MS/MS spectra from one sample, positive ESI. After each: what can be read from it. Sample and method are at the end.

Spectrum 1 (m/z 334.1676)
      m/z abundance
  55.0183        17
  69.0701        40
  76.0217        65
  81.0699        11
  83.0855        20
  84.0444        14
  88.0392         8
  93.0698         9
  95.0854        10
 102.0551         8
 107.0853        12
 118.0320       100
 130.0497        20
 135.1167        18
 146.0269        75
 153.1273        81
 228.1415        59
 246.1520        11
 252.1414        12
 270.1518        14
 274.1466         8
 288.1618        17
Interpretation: Ion C15H28NO5S+, likely [M+H]+ of C15H27NO5S; structure open. Likely class: Carboxylic acids and derivatives. Retention 4.7 min.
Candidates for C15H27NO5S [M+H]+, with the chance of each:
  CCCCCCCC(CC(=O)O)SCC(NC(C)=O)C(=O)O (in silico), p=0.11
  CCCCCCCC(O)CC(=O)SCC(NC(C)=O)C(=O)O (in silico), p=0.04
  none of these, p=0.85
Annotated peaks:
  55.0183: C3H3O+
  69.0701: C5H9+
  76.0217: C2H6NS+
  81.0699: C6H9+
  83.0855: C6H11+
  84.0444: C4H6NO+
  88.0392: C3H6NO2+
  93.0698: C7H9+
  95.0854: C7H11+
  102.0551: C4H8NO2+
  107.0853: C8H11+
  118.0320: C4H8NOS+
  130.0497: C5H8NO3+
  135.1167: C10H15+
  146.0269: C5H8NO2S+
  153.1273: C10H17O+
  228.1415: C12H22NOS+
  246.1520: C12H24NO2S+ loss of C3H4O3
  252.1414: C14H22NOS+ loss of CH6O4
  270.1518: C14H24NO2S+ loss of CH2O2 + H2O
  274.1466: C13H24NO3S+ loss of C2H4O2
  288.1618: C14H26NO3S+ loss of CH2O2

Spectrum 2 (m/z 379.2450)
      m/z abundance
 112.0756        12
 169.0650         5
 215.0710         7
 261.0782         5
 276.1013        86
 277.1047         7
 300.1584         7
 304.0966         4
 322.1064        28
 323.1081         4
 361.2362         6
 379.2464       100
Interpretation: Unassigned. Retention 4.6 min.

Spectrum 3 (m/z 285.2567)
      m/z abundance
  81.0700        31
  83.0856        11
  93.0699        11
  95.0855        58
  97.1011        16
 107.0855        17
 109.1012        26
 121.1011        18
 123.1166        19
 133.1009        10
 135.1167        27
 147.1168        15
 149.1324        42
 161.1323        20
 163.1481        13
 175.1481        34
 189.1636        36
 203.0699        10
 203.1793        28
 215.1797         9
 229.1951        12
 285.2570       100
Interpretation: The ion is C21H33+. Retention 4.8 min.
Candidates, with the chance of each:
  pregnanediol, CC(O)C1CCC2C3CCC4CC(O)CCC4(C)C3CCC12C as [M+H-2H2O]+, p=0.30
  C=C1CCC(=CC=C2CCCC3(C)C(C)CCC23)CC1C as [M+H]+, p=0.06
  bolasterone m, CC1CC2CC(O)CCC2(C)C2CCC3(C)C(CCC3(C)O)C12 as [M+H-2H2O]+, p=0.03
  none of these, p=0.61
Annotated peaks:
  81.0700: C6H9+
  83.0856: C6H11+
  93.0699: C7H9+
  95.0855: C7H11+
  97.1011: C7H13+
  107.0855: C8H11+
  109.1012: C8H13+
  121.1011: C9H13+
  123.1166: C9H15+
  133.1009: C10H13+
  135.1167: C10H15+
  147.1168: C11H15+
  149.1324: C11H17+
  161.1323: C12H17+
  163.1481: C12H19+
  175.1481: C13H19+
  189.1636: C14H21+ loss of C7H12
  203.1793: C15H23+ loss of C6H10
  215.1797: C16H23+ loss of C5H10
  229.1951: C17H25+ loss of C4H8
  285.2570: precursor

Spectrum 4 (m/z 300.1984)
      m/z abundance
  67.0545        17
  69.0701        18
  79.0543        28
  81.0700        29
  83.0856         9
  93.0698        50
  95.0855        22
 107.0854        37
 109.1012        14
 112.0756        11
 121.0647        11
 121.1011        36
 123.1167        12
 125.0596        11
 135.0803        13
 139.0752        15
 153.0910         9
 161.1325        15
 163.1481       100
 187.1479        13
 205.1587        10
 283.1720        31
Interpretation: The ion is C16H30NO2S+. Retention 4.8 min.
Annotated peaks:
  67.0545: C5H7+
  69.0701: C5H9+
  79.0543: C6H7+
  81.0700: C6H9+
  83.0856: C6H11+
  93.0698: C7H9+
  95.0855: C7H11+
  107.0854: C8H11+
  109.1012: C8H13+
  112.0756: C6H10NO+
  121.0647: C8H9O+
  121.1011: C9H13+
  123.1167: C9H15+
  125.0596: C7H9O2+
  135.0803: C9H11O+
  139.0752: C8H11O2+
  153.0910: C9H13O2+
  161.1325: C12H17+
  163.1481: C12H19+
  187.1479: C14H19+
  205.1587: C14H21O+ loss of C2H9NOS
  283.1720: C16H27O2S+ loss of NH3

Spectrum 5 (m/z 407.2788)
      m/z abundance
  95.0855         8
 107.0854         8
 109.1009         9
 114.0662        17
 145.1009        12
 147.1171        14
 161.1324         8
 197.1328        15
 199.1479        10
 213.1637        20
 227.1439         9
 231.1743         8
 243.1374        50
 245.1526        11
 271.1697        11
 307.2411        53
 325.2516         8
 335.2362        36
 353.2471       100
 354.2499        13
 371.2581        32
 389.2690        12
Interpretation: [M+H]+ of 3-alpha-7-beta-12-keto (C24H38O5); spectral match. CC(CCC(=O)O)C1CCC2C3C(O)CC4CC(O)CCC4(C)C3CC(=O)C12C. Retention 4.6 min.
Annotated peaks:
  95.0855: C7H11+
  107.0854: C8H11+
  109.1009: C8H13+
  145.1009: C11H13+
  147.1171: C11H15+
  161.1324: C12H17+
  197.1328: C15H17+
  199.1479: C15H19+
  213.1637: C16H21+
  231.1743: C16H23O+
  245.1526: C16H21O2+
  307.2411: C23H31+
  325.2516: C23H33O+ loss of CH6O4
  335.2362: C24H31O+ loss of H8O4
  353.2471: C24H33O2+ loss of 3 H2O
  371.2581: C24H35O3+ loss of 2 H2O
  389.2690: C24H37O4+ loss of H2O

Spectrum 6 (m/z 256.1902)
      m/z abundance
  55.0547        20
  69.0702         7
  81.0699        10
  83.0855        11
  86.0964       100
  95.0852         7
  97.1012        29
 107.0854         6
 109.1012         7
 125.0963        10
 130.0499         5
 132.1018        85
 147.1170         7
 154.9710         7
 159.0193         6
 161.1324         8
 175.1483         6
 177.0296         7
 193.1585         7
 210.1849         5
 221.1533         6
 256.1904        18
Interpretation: Ion C14H26NO3+, likely [M+H]+ of C14H25NO3; structure open. Likely class: Carboxylic acids and derivatives. Retention 4.9 min.
Annotated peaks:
  55.0547: C4H7+
  69.0702: C5H9+
  81.0699: C6H9+
  83.0855: C6H11+
  86.0964: C5H12N+
  95.0852: C7H11+
  97.1012: C7H13+
  107.0854: C8H11+
  109.1012: C8H13+
  125.0963: C8H13O+
  130.0499: C5H8NO3+
  132.1018: C6H14NO2+
  147.1170: C11H15+
  161.1324: C12H17+ loss of C2H9NO3
  175.1483: C13H19+ loss of CH7NO3
  193.1585: C13H21O+ loss of CH5NO2
  210.1849: C13H24NO+ loss of CH2O2
  221.1533: C14H21O2+ loss of H2O + NH3
  256.1904: precursor

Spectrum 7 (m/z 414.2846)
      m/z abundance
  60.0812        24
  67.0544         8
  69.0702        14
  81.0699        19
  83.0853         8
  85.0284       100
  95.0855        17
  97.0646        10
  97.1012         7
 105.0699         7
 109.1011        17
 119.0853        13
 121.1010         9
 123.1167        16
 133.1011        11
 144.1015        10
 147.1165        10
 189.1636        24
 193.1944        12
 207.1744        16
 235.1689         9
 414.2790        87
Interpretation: Level 3: CAR 15:2;O2 | C22H39NO6 | [M+H]+. Retention 4.9 min.
Annotated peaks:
  60.0812: C3H10N+
  67.0544: C5H7+
  69.0702: C5H9+
  81.0699: C6H9+
  83.0853: C6H11+
  85.0284: C4H5O2+
  95.0855: C7H11+
  97.0646: C6H9O+
  97.1012: C7H13+
  105.0699: C8H9+
  109.1011: C8H13+
  119.0853: C9H11+
  121.1010: C9H13+
  123.1167: C9H15+
  133.1011: C10H13+
  144.1015: C7H14NO2+
  147.1165: C11H15+
  189.1636: C14H21+
  193.1944: C14H25+
  207.1744: C14H23O+
  235.1689: C15H23O2+

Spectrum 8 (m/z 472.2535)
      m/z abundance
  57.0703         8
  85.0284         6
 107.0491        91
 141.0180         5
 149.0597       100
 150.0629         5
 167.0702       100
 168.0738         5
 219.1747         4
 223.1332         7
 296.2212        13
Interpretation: Ion C23H38NO9+, likely [M+NH4]+ of C23H34O9; structure open. Retention 4.9 min.
Candidates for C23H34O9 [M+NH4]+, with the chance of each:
  CC(C)(C)c1cc(CCC(=O)OC2OC(C(=O)O)C(O)C(O)C2O)cc(C(C)(C)C)c1O (in silico), p=0.19
  none of these, p=0.81
Annotated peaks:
  57.0703: C4H9+
  85.0284: C4H5O2+
  107.0491: C7H7O+
  141.0180: C6H5O4+
  149.0597: C9H9O2+
  167.0702: C9H11O3+
  219.1747: C15H23O+
  223.1332: C13H19O3+
  296.2212: C17H30NO3+

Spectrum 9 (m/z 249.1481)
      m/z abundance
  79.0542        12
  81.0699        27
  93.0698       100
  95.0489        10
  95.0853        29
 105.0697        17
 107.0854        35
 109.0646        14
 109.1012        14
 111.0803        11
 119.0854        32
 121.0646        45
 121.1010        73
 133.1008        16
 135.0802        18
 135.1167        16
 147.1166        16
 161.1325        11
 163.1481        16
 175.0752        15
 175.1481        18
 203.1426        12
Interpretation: Ion C15H21O3+, likely [M+H]+ of C15H20O3; structure open. Retention 4.9 min.
Annotated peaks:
  79.0542: C6H7+
  81.0699: C6H9+
  93.0698: C7H9+
  95.0489: C6H7O+
  95.0853: C7H11+
  105.0697: C8H9+
  107.0854: C8H11+
  109.0646: C7H9O+
  109.1012: C8H13+
  111.0803: C7H11O+
  119.0854: C9H11+
  121.0646: C8H9O+
  121.1010: C9H13+
  133.1008: C10H13+
  135.0802: C9H11O+
  135.1167: C10H15+
  147.1166: C11H15+
  161.1325: C12H17+ loss of C3H4O3
  163.1481: C12H19+ loss of C3H2O3
  175.0752: C11H11O2+ loss of C4H10O
  175.1481: C13H19+ loss of C2H2O3
  203.1426: C14H19O+ loss of CH2O2

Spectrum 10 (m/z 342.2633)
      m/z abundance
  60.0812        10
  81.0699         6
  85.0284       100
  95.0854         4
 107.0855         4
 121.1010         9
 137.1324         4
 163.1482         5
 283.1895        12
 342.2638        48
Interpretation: [M+H]+ of CAR 12:1, C19H35NO4 (rule-based lipid annotation). Retention 4.8 min.
Annotated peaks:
  60.0812: C3H10N+
  81.0699: C6H9+
  85.0284: C4H5O2+
  95.0854: C7H11+
  107.0855: C8H11+
  121.1010: C9H13+
  137.1324: C10H17+
  163.1482: C12H19+
  283.1895: C16H27O4+ loss of C3H9N
  342.2638: precursor

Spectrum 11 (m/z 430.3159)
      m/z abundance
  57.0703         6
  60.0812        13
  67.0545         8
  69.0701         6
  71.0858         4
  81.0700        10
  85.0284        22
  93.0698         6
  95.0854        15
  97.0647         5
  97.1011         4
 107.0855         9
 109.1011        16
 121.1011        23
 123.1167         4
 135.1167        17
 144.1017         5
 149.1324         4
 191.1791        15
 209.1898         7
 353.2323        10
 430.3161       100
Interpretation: Level 3: CAR 16:1;O2 | C23H43NO6 | [M+H]+. The places of the oxygens and of any double bond are not determined. Retention 4.8 min.
Annotated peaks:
  57.0703: C4H9+
  60.0812: C3H10N+
  67.0545: C5H7+
  69.0701: C5H9+
  71.0858: C5H11+
  81.0700: C6H9+
  85.0284: C4H5O2+
  93.0698: C7H9+
  95.0854: C7H11+
  97.0647: C6H9O+
  97.1011: C7H13+
  107.0855: C8H11+
  109.1011: C8H13+
  121.1011: C9H13+
  123.1167: C9H15+
  135.1167: C10H15+
  144.1017: C7H14NO2+
  149.1324: C11H17+
  191.1791: C14H23+
  209.1898: C14H25O+
  353.2323: C20H33O5+ loss of C3H11NO
  430.3161: precursor

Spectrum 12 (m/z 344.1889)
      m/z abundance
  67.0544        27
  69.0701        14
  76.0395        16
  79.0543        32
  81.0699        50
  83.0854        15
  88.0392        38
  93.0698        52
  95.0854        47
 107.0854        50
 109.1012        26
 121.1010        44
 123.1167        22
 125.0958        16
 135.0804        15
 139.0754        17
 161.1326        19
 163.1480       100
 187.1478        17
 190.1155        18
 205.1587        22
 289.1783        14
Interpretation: Ion formula probably C17H30NO4S+. Retention 4.7 min.
Annotated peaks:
  67.0544: C5H7+
  69.0701: C5H9+
  76.0395: C2H6NO2+
  79.0543: C6H7+
  81.0699: C6H9+
  83.0854: C6H11+
  88.0392: C3H6NO2+
  93.0698: C7H9+
  95.0854: C7H11+
  107.0854: C8H11+
  109.1012: C8H13+
  121.1010: C9H13+
  123.1167: C9H15+
  125.0958: C8H13O+
  135.0804: C9H11O+
  139.0754: C8H11O2+
  161.1326: C12H17+
  163.1480: C12H19+
  187.1478: C14H19+
  205.1587: C14H21O+

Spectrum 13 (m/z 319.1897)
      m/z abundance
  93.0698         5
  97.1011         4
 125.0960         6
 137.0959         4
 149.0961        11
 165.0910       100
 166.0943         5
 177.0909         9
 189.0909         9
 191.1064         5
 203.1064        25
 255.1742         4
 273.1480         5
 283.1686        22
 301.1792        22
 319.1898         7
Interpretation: The ion is C19H27O4+. Retention 4.9 min.
Annotated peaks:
  93.0698: C7H9+
  97.1011: C7H13+
  125.0960: C8H13O+
  137.0959: C9H13O+
  149.0961: C10H13O+
  165.0910: C10H13O2+
  177.0909: C11H13O2+
  189.0909: C12H13O2+
  191.1064: C12H15O2+
  203.1064: C13H15O2+
  255.1742: C18H23O+ loss of CH2O2 + H2O
  273.1480: C17H21O3+ loss of C2H6O
  283.1686: C19H23O2+ loss of 2 H2O
  301.1792: C19H25O3+ loss of H2O
  319.1898: precursor

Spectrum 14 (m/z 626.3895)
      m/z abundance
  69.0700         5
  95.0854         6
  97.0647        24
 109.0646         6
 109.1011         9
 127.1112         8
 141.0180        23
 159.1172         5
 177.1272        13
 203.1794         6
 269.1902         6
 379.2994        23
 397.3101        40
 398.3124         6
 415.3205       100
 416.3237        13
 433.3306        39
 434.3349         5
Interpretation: Ion C33H56NO10+, likely [M+NH4]+ of C33H52O10; structure open. Retention 4.9 min.
Annotated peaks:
  69.0700: C5H9+
  95.0854: C7H11+
  97.0647: C6H9O+
  109.0646: C7H9O+
  109.1011: C8H13+
  127.1112: C8H15O+
  141.0180: C6H5O4+
  159.1172: C12H15+
  177.1272: C12H17O+
  203.1794: C15H23+
  269.1902: C19H25O+
  397.3101: C27H41O2+
  415.3205: C27H43O3+
  433.3306: C27H45O4+

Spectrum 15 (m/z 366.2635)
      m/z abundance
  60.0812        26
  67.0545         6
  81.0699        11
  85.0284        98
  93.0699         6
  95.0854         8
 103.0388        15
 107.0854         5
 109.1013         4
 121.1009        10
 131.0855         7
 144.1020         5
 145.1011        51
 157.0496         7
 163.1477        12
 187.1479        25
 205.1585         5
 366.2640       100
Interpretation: [M+H]+ of CAR 14:3, C21H35NO4 (rule-based lipid annotation). The chain is known only by its carbons and double bonds. Retention 4.9 min.
Annotated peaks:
  60.0812: C3H10N+
  67.0545: C5H7+
  81.0699: C6H9+
  85.0284: C4H5O2+
  93.0699: C7H9+
  95.0854: C7H11+
  103.0388: C4H7O3+
  107.0854: C8H11+
  109.1013: C8H13+
  121.1009: C9H13+
  131.0855: C10H11+
  144.1020: C7H14NO2+
  145.1011: C11H13+
  157.0496: C7H9O4+
  163.1477: C12H19+
  187.1479: C14H19+
  205.1585: C14H21O+
  366.2640: precursor

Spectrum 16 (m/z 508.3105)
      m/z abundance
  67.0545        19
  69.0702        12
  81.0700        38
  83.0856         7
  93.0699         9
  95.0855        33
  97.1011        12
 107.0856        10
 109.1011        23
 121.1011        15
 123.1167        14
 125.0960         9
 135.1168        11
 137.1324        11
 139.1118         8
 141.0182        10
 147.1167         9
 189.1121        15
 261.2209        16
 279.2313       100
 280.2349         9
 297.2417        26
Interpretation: Ion C24H46NO10+, likely [M+NH4]+ of C24H42O10; structure open. Retention 4.8 min.
Candidates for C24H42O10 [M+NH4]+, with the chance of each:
  12-Hydroxy-13-O-glucuronoside-octadec-9Z-enoate, CCCCCC(O)C(CC=CCCCCCCCC(=O)O)OC1OC(C(=O)O)C(O)C(O)C1O, p=0.11
  12-O-Glucuronoside-13-hydroxyoctadec-9Z-enoate, CCCCCC(OC1OC(C(=O)O)C(O)C(O)C1O)C(O)CC=CCCCCCCCC(=O)O, p=0.11
  9-Hydroxy-10-O-glucuronoside-12Z-octadecenoate, CCCCCC=CCC(OC1OC(C(=O)O)C(O)C(O)C1O)C(O)CCCCCCCC(=O)O, p=0.06
  10-Hydroxy-octadec-12Z-enoate-9-glucuronide, CCCCCC=CCC(O)C(CCCCCCCC(=O)O)OC1OC(C(=O)O)C(O)C(O)C1O, p=0.04
  none of these, p=0.68
Annotated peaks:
  67.0545: C5H7+
  69.0702: C5H9+
  81.0700: C6H9+
  83.0856: C6H11+
  93.0699: C7H9+
  95.0855: C7H11+
  97.1011: C7H13+
  107.0856: C8H11+
  109.1011: C8H13+
  121.1011: C9H13+
  123.1167: C9H15+
  125.0960: C8H13O+
  135.1168: C10H15+
  137.1324: C10H17+
  139.1118: C9H15O+
  141.0182: C6H5O4+
  147.1167: C11H15+
  189.1121: C9H17O4+
  261.2209: C18H29O+
  279.2313: C18H31O2+
  297.2417: C18H33O3+

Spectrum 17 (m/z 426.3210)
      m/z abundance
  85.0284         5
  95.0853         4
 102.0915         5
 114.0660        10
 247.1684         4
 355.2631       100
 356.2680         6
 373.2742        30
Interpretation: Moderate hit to cholic acid, CC(CCC(=O)O)C1CCC2C3C(O)CC4CC(O)CCC4(C)C3CC(O)C12C; C24H40O5 as [M+NH4]+. The formula is firmer than the structure. Compound class: Steroids and steroid derivatives. Retention 5.0 min.
Annotated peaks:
  95.0853: C7H11+
  355.2631: C24H35O2+ loss of H9NO3
  373.2742: C24H37O3+ loss of 2 H2O + NH3

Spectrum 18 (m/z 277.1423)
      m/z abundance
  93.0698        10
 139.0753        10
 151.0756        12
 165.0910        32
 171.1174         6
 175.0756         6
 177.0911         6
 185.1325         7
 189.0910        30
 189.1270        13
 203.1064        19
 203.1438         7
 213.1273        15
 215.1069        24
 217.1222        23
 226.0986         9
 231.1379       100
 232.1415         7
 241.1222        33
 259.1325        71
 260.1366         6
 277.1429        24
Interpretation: The ion is C16H21O4+. Retention 5.0 min.
Annotated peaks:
  93.0698: C7H9+
  139.0753: C8H11O2+
  151.0756: C9H11O2+
  165.0910: C10H13O2+
  171.1174: C13H15+
  175.0756: C11H11O2+
  177.0911: C11H13O2+
  185.1325: C14H17+ loss of C2H4O4
  189.0910: C12H13O2+ loss of C4H8O2
  189.1270: C13H17O+ loss of C3H4O3
  203.1064: C13H15O2+ loss of C3H6O2
  203.1438: C14H19O+ loss of C2H2O3
  213.1273: C15H17O+ loss of CH2O2 + H2O
  215.1069: C14H15O2+ loss of C2H6O2
  217.1222: C14H17O2+ loss of C2H4O2
  231.1379: C15H19O2+ loss of CH2O2
  241.1222: C16H17O2+ loss of 2 H2O
  259.1325: C16H19O3+ loss of H2O
  277.1429: precursor

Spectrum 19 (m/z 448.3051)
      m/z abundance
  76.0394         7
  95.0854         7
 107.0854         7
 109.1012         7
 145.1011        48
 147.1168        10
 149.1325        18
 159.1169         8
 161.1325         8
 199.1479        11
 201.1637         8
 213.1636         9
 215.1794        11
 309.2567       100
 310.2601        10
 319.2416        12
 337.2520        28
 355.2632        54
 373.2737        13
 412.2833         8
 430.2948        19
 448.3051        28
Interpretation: The ion is C26H42NO5+. Retention 4.8 min.
Annotated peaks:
  76.0394: C2H6NO2+
  95.0854: C7H11+
  107.0854: C8H11+
  109.1012: C8H13+
  145.1011: C11H13+
  147.1168: C11H15+
  149.1325: C11H17+
  159.1169: C12H15+
  161.1325: C12H17+
  199.1479: C15H19+
  201.1637: C15H21+
  213.1636: C16H21+
  215.1794: C16H23+
  309.2567: C23H33+
  319.2416: C24H31+
  337.2520: C24H33O+
  355.2632: C24H35O2+ loss of C2H7NO3
  373.2737: C24H37O3+ loss of C2H5NO2
  412.2833: C26H38NO3+ loss of 2 H2O
  430.2948: C26H40NO4+ loss of H2O
  448.3051: precursor

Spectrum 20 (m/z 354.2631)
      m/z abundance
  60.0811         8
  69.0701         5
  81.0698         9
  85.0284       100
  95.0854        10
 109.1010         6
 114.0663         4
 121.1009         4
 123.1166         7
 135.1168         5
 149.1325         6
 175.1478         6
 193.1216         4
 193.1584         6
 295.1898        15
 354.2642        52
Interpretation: CAR 13:2, C20H35NO4, [M+H]+; acylcarnitine by its class-specific fragments. Double-bond position and branching are not determined. Retention 4.9 min.
Annotated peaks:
  60.0811: C3H10N+
  69.0701: C5H9+
  81.0698: C6H9+
  85.0284: C4H5O2+
  95.0854: C7H11+
  109.1010: C8H13+
  121.1009: C9H13+
  123.1166: C9H15+
  135.1168: C10H15+
  149.1325: C11H17+
  175.1478: C13H19+
  193.1216: C12H17O2+
  193.1584: C13H21O+
  295.1898: C17H27O4+ loss of C3H9N
  354.2642: precursor

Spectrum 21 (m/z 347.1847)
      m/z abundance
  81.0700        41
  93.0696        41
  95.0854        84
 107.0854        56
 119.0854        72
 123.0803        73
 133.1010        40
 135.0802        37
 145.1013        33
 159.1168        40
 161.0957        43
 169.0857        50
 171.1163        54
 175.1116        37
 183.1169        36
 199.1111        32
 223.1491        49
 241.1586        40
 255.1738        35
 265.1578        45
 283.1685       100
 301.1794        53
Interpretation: The ion is C20H27O5+. Retention 4.7 min.
Annotated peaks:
  81.0700: C6H9+
  93.0696: C7H9+
  95.0854: C7H11+
  107.0854: C8H11+
  119.0854: C9H11+
  123.0803: C8H11O+
  133.1010: C10H13+
  135.0802: C9H11O+
  145.1013: C11H13+
  159.1168: C12H15+
  161.0957: C11H13O+
  169.0857: C9H13O3+
  171.1163: C13H15+
  175.1116: C12H15O+
  183.1169: C14H15+
  199.1111: C14H15O+
  241.1586: C17H21O+
  255.1738: C18H23O+ loss of C2H4O4
  265.1578: C19H21O+ loss of CH6O4
  283.1685: C19H23O2+ loss of CH2O2 + H2O
  301.1794: C19H25O3+ loss of CH2O2

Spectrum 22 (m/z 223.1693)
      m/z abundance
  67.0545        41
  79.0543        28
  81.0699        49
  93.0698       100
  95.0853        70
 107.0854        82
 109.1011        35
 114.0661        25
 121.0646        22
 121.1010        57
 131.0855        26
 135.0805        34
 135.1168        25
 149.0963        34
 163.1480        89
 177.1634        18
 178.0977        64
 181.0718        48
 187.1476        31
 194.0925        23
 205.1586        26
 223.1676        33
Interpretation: The ion is C14H23O2+. Retention 4.7 min.
Annotated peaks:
  67.0545: C5H7+
  79.0543: C6H7+
  81.0699: C6H9+
  93.0698: C7H9+
  95.0853: C7H11+
  107.0854: C8H11+
  109.1011: C8H13+
  121.0646: C8H9O+
  121.1010: C9H13+
  135.0805: C9H11O+ loss of C5H12O
  135.1168: C10H15+ loss of C4H8O2
  149.0963: C10H13O+ loss of C4H10O
  163.1480: C12H19+ loss of C2H4O2
  177.1634: C13H21+ loss of CH2O2
  187.1476: C14H19+ loss of 2 H2O
  205.1586: C14H21O+ loss of H2O
  223.1676: precursor

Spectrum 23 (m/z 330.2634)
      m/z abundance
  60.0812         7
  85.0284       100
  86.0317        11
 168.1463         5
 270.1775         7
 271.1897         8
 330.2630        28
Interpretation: CAR 11:0, C18H35NO4, [M+H]+; acylcarnitine by its class-specific fragments. Branching and the place of the chain on the backbone are not determined. Retention 4.7 min.
Annotated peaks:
  60.0812: C3H10N+
  85.0284: C4H5O2+
  271.1897: C15H27O4+ loss of C3H9N
  330.2630: precursor

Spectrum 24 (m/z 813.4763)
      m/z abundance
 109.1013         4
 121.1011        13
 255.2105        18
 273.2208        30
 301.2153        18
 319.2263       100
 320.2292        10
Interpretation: Unassigned. Retention 4.8 min.

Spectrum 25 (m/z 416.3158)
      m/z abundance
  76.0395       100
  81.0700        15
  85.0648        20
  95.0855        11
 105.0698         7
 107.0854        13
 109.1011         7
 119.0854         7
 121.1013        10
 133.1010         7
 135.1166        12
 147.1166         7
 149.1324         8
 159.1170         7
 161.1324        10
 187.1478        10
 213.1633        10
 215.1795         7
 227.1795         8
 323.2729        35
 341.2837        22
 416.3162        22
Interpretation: The ion is C26H42NO3+. Likely class: Steroids and steroid derivatives. Retention 5.0 min.
Annotated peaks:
  76.0395: C2H6NO2+
  81.0700: C6H9+
  85.0648: C5H9O+
  95.0855: C7H11+
  105.0698: C8H9+
  107.0854: C8H11+
  109.1011: C8H13+
  119.0854: C9H11+
  121.1013: C9H13+
  133.1010: C10H13+
  135.1166: C10H15+
  147.1166: C11H15+
  149.1324: C11H17+
  159.1170: C12H15+
  161.1324: C12H17+
  187.1478: C14H19+
  213.1633: C16H21+
  215.1795: C16H23+
  227.1795: C17H23+
  323.2729: C24H35+ loss of C2H7NO3
  341.2837: C24H37O+ loss of C2H5NO2
  416.3162: precursor

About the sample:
Organism: Homo sapiens
Instrument: Q Exactive
Preparation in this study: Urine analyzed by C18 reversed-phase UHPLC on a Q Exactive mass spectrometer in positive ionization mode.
Clinical group: type 1 diabetes
Method: C18 RP-UHPLC positive mode, Q Exactive
Material: urine
Study: SEED Grants - - Urine
Tags: GNPS, Urine, SEED Grants, Metabolomics
